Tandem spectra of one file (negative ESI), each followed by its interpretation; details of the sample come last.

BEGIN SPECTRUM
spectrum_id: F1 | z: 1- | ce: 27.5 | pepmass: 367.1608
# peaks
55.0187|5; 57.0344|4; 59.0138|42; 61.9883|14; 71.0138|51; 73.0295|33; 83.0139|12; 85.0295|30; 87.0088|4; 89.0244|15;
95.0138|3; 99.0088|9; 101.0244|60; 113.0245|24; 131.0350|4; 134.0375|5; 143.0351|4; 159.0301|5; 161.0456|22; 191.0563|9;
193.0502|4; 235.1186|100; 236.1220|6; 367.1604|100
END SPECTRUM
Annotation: Ion formula C15H27O10-; adduct and structure open.
Annotated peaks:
- 55.0187 = C3H3O-
- 57.0344 = C3H5O-
- 59.0138 = C2H3O2-
- 71.0138 = C3H3O2-
- 73.0295 = C3H5O2-
- 83.0139 = C4H3O2-
- 85.0295 = C4H5O2-
- 89.0244 = C3H5O3-
- 99.0088 = C4H3O3-
- 101.0244 = C4H5O3-
- 113.0245 = C5H5O3-
- 131.0350 = C5H7O4-
- 159.0301 = C6H7O5-
- 161.0456 = C6H9O5-
- 191.0563 = C7H11O6-
- 235.1186 = C10H19O6-
- 367.1604 = precursor

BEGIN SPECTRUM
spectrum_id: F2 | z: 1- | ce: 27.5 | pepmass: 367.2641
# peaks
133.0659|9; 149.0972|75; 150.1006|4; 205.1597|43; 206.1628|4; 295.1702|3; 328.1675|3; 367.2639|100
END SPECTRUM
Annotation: C25H35O2-; most likely C25H36O2 as [M-H]-. No structure assigned.
Candidates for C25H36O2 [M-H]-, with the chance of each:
- CC(C)(C)CC(C)(C)c1ccc(O)c(Cc2cc(C(C)(C)C)ccc2O)c1 (in silico) 0.18
- CC(C)(C)c1cc(Cc2cccc(C(C)(C)C)c2O)c(O)c(C(C)(C)C)c1 0.04
- CC(C)(C)c1ccc(O)c(Cc2cc(C(C)(C)C)cc(C(C)(C)C)c2O)c1 (in silico) 0.03
- none of these 0.75
Annotated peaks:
- 133.0659 = C9H9O-
- 149.0972 = C10H13O-
- 205.1597 = C14H21O-
- 295.1702 = C20H23O2-
- 367.2639 = precursor

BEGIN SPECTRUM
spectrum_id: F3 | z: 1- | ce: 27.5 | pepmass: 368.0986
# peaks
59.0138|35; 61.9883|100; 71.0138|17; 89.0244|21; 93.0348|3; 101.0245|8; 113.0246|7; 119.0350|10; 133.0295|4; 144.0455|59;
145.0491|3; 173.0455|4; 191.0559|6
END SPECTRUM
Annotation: Ion formula C16H18NO9-; adduct and structure open.
Annotated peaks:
- 59.0138 = C2H3O2-
- 71.0138 = C3H3O2-
- 89.0244 = C3H5O3-
- 101.0245 = C4H5O3-
- 113.0246 = C5H5O3-
- 119.0350 = C4H7O4-
- 133.0295 = C8H5O2-
- 144.0455 = C9H6NO-
- 173.0455 = C7H9O5-
- 191.0559 = C7H11O6-

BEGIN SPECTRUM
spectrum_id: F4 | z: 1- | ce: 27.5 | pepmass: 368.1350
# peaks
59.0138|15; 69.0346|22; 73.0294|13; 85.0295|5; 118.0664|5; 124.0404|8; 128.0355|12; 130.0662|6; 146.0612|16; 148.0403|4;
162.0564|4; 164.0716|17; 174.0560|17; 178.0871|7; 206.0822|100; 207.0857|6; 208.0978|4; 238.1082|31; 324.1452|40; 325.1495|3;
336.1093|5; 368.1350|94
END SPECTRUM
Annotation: C17H22NO8-; most likely C17H23NO8 as [M-H]-. No structure assigned. Class: Carboxylic acids and derivatives.
Annotated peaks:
- 59.0138 = C2H3O2-
- 69.0346 = C4H5O-
- 73.0294 = C3H5O2-
- 85.0295 = C4H5O2-
- 118.0664 = C8H8N-
- 124.0404 = C6H6NO2-
- 128.0355 = C5H6NO3-
- 130.0662 = C9H8N-
- 146.0612 = C9H8NO-
- 164.0716 = C9H10NO2-
- 174.0560 = C10H8NO2-
- 178.0871 = C10H12NO2-
- 206.0822 = C11H12NO3-
- 238.1082 = C12H16NO4-
- 324.1452 = C16H22NO6-
- 336.1093 = C16H18NO7-
- 368.1350 = precursor

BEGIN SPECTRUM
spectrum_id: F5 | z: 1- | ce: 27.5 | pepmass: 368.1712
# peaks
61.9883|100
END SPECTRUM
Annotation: Ion formula C18H26NO7-; adduct and structure open.
